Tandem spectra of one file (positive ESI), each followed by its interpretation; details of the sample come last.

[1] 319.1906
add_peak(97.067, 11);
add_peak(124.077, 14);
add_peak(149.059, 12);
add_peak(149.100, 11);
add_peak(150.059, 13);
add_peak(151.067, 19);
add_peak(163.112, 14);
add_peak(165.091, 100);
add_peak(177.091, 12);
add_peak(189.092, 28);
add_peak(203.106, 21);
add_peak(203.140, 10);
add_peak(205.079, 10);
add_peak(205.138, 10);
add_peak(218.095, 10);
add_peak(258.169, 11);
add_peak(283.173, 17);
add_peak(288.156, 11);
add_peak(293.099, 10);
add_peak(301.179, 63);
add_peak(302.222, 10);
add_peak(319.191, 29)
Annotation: The ion is C19H27O4+. tR 270 s.
Peak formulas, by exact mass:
  m/z 319.191 precursor
  m/z 301.179 C19H25O3+
  m/z 203.106 C13H15O2+
  m/z 177.091 C11H13O2+
  m/z 165.091 C10H13O2+
  m/z 163.112 C11H15O+
  m/z 149.059 C9H9O2+

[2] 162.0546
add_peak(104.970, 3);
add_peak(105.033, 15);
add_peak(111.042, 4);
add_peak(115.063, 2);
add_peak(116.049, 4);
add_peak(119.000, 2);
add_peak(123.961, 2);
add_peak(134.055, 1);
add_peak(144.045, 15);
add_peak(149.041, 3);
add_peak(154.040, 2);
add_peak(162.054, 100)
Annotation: Ion C9H8NO2+, likely [M+H]+ of C9H7NO2; structure open. tR 45 s.
Peak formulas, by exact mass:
  m/z 162.054 precursor
  m/z 144.045 C9H6NO+
  m/z 116.049 C8H6N+
  m/z 105.033 C7H5O+

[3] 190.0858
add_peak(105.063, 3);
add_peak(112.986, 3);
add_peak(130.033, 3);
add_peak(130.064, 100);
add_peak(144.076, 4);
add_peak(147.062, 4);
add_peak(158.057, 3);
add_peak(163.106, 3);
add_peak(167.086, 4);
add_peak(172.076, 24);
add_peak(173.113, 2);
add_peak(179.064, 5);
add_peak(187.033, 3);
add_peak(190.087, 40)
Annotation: Ion C11H12NO2+, likely [M+H]+ of C11H11NO2; structure open. tR 202 s.
Chance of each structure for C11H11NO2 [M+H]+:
  Indole-3-propionic acid, O=C(O)CCc1c[nH]c2ccccc12, p=0.39
  other, p=0.61
Peak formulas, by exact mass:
  m/z 190.087 precursor
  m/z 172.076 C11H10NO+
  m/z 130.064 C9H8N+

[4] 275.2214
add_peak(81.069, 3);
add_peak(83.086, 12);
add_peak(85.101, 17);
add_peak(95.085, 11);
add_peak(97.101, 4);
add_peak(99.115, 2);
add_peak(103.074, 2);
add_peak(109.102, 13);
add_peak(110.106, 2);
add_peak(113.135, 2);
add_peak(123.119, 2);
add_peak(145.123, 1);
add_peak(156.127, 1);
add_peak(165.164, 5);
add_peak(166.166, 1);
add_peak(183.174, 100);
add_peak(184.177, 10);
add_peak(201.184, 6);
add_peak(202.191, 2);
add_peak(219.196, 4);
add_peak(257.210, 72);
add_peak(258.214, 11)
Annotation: [M+H]+ of MG 12:0, C15H30O4. tR 336 s.
Peak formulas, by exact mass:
  m/z 257.210 C15H29O3+
  m/z 201.184 C12H25O2+
  m/z 183.174 C12H23O+
  m/z 165.164 C12H21+
  m/z 109.102 C8H13+
  m/z 95.085 C7H11+
  m/z 85.101 C6H13+
  m/z 83.086 C6H11+

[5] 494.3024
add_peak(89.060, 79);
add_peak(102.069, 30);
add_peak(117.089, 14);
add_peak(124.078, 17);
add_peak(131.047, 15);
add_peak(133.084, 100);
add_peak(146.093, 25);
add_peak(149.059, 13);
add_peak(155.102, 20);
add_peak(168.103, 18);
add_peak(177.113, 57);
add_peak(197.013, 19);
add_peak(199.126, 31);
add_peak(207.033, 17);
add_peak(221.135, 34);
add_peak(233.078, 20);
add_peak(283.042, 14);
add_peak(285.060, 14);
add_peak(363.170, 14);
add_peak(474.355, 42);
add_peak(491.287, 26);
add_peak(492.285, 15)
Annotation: Unknown. tR 199 s.

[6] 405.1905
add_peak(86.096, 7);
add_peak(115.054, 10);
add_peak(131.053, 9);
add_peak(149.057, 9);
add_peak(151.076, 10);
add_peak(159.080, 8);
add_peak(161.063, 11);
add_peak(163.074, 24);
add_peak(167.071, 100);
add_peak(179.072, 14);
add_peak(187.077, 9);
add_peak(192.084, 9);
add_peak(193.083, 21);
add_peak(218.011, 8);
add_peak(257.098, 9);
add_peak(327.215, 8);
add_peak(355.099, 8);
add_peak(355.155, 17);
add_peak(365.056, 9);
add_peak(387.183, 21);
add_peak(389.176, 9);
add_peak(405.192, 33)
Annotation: The ion is C22H29O7+. tR 173 s.
Peak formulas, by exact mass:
  m/z 405.192 precursor
  m/z 355.155 C21H23O5+
  m/z 167.071 C9H11O3+
  m/z 159.080 C11H11O+
  m/z 151.076 C9H11O2+
  m/z 115.054 C9H7+

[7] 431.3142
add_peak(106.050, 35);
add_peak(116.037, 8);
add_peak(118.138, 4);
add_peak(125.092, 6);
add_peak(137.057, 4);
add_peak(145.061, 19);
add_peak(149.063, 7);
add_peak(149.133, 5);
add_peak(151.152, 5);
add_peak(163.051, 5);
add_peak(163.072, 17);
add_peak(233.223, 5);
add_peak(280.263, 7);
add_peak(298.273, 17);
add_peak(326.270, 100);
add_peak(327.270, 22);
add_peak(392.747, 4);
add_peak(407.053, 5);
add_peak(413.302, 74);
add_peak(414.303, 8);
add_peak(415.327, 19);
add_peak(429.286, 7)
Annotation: Ion C22H43N2O6+, likely [M+H]+ of C22H42N2O6; structure open. Class: Carboxylic acids and derivatives. tR 346 s.
Chance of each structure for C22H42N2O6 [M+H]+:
  N-3-hydroxy-13-methyl-hexadecanoyl glycyl-serine, CC(C)CCCCCCCCCCCC(O)CC(=O)NCC(=O)NC(CO)C(=O)O, p=0.46
  CCCCCCCCCCCCCCC(O)CC(=O)NCC(=O)NC(CO)C(=O)O (in silico), p=0.04
  other, p=0.50
Peak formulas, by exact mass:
  m/z 413.302 C22H41N2O5+
  m/z 326.270 C19H36NO3+
  m/z 298.273 C18H36NO2+
  m/z 280.263 C18H34NO+
  m/z 233.223 C12H29N2O2+
  m/z 149.133 C11H17+
  m/z 145.061 C5H9N2O3+
  m/z 106.050 C3H8NO3+

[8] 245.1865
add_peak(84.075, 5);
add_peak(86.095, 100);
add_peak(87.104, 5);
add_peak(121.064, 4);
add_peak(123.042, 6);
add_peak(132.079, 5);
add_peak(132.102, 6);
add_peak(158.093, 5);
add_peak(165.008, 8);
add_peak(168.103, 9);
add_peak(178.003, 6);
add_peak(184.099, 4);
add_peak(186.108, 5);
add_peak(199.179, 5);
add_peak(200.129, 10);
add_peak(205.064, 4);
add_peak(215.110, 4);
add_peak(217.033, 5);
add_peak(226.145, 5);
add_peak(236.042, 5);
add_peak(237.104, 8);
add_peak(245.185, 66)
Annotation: Ion C12H25N2O3+, likely [M+H]+ of C12H24N2O3; structure open. Class: Carboxylic acids and derivatives. tR 102 s.
Chance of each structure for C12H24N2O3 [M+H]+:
  Leucylleucine, CC(C)CC(N)C(=O)NC(CC(C)C)C(=O)O, p=0.26
  H-Leu-Ile-OH, CCC(C)C(NC(=O)C(N)CC(C)C)C(=O)O, p=0.12
  H-Ile-Leu-OH, CCC(C)C(N)C(=O)NC(CC(C)C)C(=O)O, p=0.04
  other, p=0.58
Peak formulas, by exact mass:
  m/z 245.185 precursor
  m/z 200.129 C10H18NO3+
  m/z 199.179 C11H23N2O+
  m/z 132.102 C6H14NO2+
  m/z 121.064 C8H9O+
  m/z 86.095 C5H12N+

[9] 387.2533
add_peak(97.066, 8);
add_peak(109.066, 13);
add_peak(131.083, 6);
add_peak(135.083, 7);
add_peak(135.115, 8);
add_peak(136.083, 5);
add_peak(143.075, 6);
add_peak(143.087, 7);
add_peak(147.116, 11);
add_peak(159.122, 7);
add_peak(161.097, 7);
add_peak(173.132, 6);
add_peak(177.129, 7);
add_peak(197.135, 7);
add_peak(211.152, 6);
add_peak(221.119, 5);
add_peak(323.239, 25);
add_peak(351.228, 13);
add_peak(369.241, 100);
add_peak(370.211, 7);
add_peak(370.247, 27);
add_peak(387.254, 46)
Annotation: The ion is C24H35O4+. tR 277 s.
Chance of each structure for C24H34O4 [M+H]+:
  3,12-Dioxochol-4-en-24-oic Acid, CC(CCC(=O)O)C1CCC2C3CCC4=CC(=O)CCC4(C)C3CC(=O)C12C, p=0.10
  3,12-Dioxo-5beta-chol-14-en-24-oic Acid, CC(CCC(=O)O)C1CC=C2C3CCC4CC(=O)CCC4(C)C3CC(=O)C21C, p=0.10
  1,7-Dioxo-5beta-chol-2-en-24-oic acid, CC(CCC(=O)O)C1CCC2C3C(=O)CC4CC=CC(=O)C4(C)C3CCC12C, p=0.07
  7,12-Dioxochol-5-en-24-oic Acid, CC(CCC(=O)O)C1CCC2C3C(=O)C=C4CCCCC4(C)C3CC(=O)C12C, p=0.05
  other, p=0.68
Peak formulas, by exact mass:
  m/z 387.254 precursor
  m/z 369.241 C24H33O3+
  m/z 173.132 C13H17+
  m/z 147.116 C11H15+
  m/z 109.066 C7H9O+
  m/z 97.066 C6H9O+

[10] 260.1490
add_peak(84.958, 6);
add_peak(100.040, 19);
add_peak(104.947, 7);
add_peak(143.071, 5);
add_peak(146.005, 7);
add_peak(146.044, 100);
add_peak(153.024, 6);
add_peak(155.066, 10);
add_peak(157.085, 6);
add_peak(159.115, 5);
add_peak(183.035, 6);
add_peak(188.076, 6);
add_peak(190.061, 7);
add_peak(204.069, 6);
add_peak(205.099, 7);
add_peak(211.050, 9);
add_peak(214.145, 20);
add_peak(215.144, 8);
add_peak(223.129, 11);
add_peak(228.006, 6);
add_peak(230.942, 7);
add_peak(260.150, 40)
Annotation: The ion is C12H22NO5+. tR 112 s.
Peak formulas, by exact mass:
  m/z 260.150 precursor
  m/z 157.085 C8H13O3+
  m/z 146.044 C5H8NO4+
  m/z 100.040 C4H6NO2+

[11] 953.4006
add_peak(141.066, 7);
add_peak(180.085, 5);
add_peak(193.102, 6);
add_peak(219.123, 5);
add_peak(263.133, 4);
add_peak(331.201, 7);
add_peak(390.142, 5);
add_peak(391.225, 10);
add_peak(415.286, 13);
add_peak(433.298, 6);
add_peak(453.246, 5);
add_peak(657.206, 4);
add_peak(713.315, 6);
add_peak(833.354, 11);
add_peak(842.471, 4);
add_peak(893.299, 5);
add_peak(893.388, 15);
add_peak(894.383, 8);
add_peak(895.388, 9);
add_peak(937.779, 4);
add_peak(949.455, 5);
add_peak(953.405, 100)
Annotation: Not annotated. tR 314 s.

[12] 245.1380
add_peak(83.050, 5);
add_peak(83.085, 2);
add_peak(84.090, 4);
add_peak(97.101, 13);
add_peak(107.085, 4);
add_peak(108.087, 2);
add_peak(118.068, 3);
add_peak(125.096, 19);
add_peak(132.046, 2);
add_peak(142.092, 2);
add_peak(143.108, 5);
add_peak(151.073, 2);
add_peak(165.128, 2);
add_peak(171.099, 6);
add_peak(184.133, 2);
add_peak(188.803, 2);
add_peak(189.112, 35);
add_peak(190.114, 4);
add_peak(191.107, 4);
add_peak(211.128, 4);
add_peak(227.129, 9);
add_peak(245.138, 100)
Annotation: The ion is C12H21O5+. tR 165 s.
Peak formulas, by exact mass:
  m/z 245.138 precursor
  m/z 191.107 C12H15O2+
  m/z 189.112 C9H17O4+
  m/z 165.128 C11H17O+
  m/z 125.096 C8H13O+
  m/z 107.085 C8H11+
  m/z 97.101 C7H13+
  m/z 83.085 C6H11+
  m/z 83.050 C5H7O+

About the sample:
Organism: Homo sapiens
Instrument: maXis
Material: feces
Project: Danone fermentation study
MassIVE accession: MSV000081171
